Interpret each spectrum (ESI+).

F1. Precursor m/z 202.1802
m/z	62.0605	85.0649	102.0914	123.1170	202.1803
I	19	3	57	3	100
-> C11H23NO2, seen as [M+H]+. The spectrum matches 4-Hydroxy-1-(2-hydroxyethyl)-2,2,6,6-tetramethylpiperidine, CC1(C)CC(O)CC(C)(C)N1CCO (MSI level 2). Retention time: 19 s.

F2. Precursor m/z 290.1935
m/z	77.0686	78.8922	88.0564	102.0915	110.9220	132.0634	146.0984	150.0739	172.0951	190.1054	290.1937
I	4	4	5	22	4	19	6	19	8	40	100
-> No confident match or formula. Retention time: 20 s.

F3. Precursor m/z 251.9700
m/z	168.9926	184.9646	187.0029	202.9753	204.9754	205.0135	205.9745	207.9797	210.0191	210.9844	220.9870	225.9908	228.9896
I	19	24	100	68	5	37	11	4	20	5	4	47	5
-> Not annotated. Retention time: 21 s.

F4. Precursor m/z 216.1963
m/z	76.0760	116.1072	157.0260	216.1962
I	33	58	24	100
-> Ion C12H26NO2+, likely [M+H]+ of C12H25NO2; structure open. Estimated probability 0.96. Retention time: 30 s.
Ranked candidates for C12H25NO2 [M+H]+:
1-(2-hydroxypropyl)-2,2,6,6-tetramethylpiperidin-4-ol, CC(O)CN1C(C)(C)CC(O)CC1(C)C: 0.46
1-(2-methoxyethyl)-2,2,6,6-tetramethylpiperidin-4-ol, COCCN1C(C)(C)CC(O)CC1(C)C: 0.04
1-(3-hydroxypropyl)-2,2,6,6-tetramethylpiperidin-4-ol, CC1(C)CC(O)CC(C)(C)N1CCCO (in silico): 0.04
2,2,6,6-tetramethyl-1-propan-2-yloxypiperidin-4-ol, CC(C)ON1C(C)(C)CC(O)CC1(C)C: 0.03
something else: 0.43

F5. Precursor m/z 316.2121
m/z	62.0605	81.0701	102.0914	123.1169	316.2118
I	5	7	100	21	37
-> Ion C16H30NO5+, likely [M+H]+ of C16H29NO5; structure open. Likely class: Fatty Acyls. Estimated probability 0.92. Retention time: 126 s.
Ranked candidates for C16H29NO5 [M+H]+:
COC(=O)CCC(=O)OCCN1C(C)(C)CC(O)CC1(C)C: 0.11
CC1(C)CC(OC(=O)CCCC(=O)O)CC(C)(C)N1CCO (in silico): 0.03
COC(=O)CCC(=O)OC1CC(C)(C)N(CCO)C(C)(C)C1 (in silico): 0.03
something else: 0.83

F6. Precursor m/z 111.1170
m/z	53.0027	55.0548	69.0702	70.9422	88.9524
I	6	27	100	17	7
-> The ion is C8H15+. Estimated probability 1.00. Retention time: 134 s.

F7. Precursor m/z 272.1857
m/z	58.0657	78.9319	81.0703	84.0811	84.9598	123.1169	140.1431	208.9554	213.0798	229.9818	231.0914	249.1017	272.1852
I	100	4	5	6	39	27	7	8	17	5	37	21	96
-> Ion C14H26NO4+, likely [M+H]+ of C14H25NO4; structure open. Likely class: Fatty Acyls. Estimated probability 0.99. Retention time: 135 s.
Ranked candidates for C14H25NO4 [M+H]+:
CC1(C)CC(OC(=O)CCCC(=O)O)CC(C)(C)N1: 0.43
COC(=O)CCC(=O)OC1CC(C)(C)NC(C)(C)C1: 0.24
CC(CC(=O)OC1CC(C)(C)NC(C)(C)C1)C(=O)O: 0.10
something else: 0.23

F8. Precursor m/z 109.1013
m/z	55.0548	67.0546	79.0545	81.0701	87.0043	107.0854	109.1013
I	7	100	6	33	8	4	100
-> The ion is C8H13+. Estimated probability 1.00. Retention time: 161 s.

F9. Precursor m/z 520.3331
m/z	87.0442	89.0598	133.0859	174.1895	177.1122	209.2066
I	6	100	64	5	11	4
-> [M+NH4]+ of C22H46O12: undecaethylene glycol, OCCOCCOCCOCCOCCOCCOCCOCCOCCOCCOCCO. Likely class: Organooxygen compounds. Estimated probability 0.96. Retention time: 172 s.
Ranked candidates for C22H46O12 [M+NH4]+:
undecaethylene glycol, OCCOCCOCCOCCOCCOCCOCCOCCOCCOCCOCCO: 0.96
something else: 0.04

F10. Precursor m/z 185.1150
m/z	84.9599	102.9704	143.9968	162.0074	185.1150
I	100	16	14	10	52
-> Unassigned. Retention time: 179 s.

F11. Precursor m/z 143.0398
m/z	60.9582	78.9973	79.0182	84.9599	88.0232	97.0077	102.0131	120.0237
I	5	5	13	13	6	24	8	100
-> Unassigned. Retention time: 188 s.

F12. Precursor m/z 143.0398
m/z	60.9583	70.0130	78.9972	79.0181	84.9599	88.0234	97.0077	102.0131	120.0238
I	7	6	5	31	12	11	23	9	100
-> No annotation. Retention time: 249 s.

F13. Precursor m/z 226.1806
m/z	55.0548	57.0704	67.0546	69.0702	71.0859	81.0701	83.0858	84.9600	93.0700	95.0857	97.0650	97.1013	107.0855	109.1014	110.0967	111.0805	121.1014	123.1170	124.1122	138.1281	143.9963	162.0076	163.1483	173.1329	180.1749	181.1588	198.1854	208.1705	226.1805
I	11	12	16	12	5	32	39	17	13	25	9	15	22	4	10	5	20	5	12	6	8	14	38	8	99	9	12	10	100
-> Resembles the [M+H-H2O]+ spectrum of FA 13:1;O2 (m/z 227.1642); the precursor differs by +HN -O. That gives C13H24NO2+. Likely change: O replaced by NH (such as acid to amide). The link is tentative. Retention time: 259 s.

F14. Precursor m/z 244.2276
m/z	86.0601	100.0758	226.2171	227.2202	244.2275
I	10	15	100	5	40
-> Ion C14H30NO2+, likely [M+H]+ of C14H29NO2; structure open. Estimated probability 0.95. Retention time: 266 s.

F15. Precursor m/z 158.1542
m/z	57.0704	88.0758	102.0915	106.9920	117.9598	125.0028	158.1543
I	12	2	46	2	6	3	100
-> Ion C9H20NO+, likely [M+H]+ of C9H19NO; structure open. Estimated probability 0.96. Retention time: 275 s.

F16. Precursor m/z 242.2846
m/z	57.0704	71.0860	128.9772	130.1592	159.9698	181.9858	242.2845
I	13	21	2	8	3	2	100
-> The ion is C16H36N+. Likely class: Organonitrogen compounds. Estimated probability 1.00. Retention time: 325 s.

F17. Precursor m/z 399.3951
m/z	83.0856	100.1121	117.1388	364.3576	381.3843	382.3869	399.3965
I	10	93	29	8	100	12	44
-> Ion C24H51N2O2+, likely [M+H]+ of C24H50N2O2; structure open. Likely class: Fatty Acyls. Estimated probability 1.00. Retention time: 331 s.
Ranked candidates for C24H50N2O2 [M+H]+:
N-(6-aminohexyl)-12-hydroxyoctadecanamide, CCCCCCC(O)CCCCCCCCCCC(=O)NCCCCCCN: 0.30
CCCCCCCCCCCCCCCC(O)CC(=O)NCCCCCCN (in silico): 0.04
CCCCCCCCC(O)CCCCCCCCC(=O)NCCCCCCN (in silico): 0.03
something else: 0.63

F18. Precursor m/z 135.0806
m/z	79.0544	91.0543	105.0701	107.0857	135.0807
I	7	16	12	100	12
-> The ion is C9H11O+. Likely class: Benzene and substituted derivatives. Estimated probability 1.00. Retention time: 333 s.

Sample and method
MS platform: Q Exactive
Run details: material: Sigma chemical standard mixture; run type: standard; method: C18 reversed-phase UHPLC, Q Exactive, LC-MS/MS
Dataset: ONR - Primary - Standards
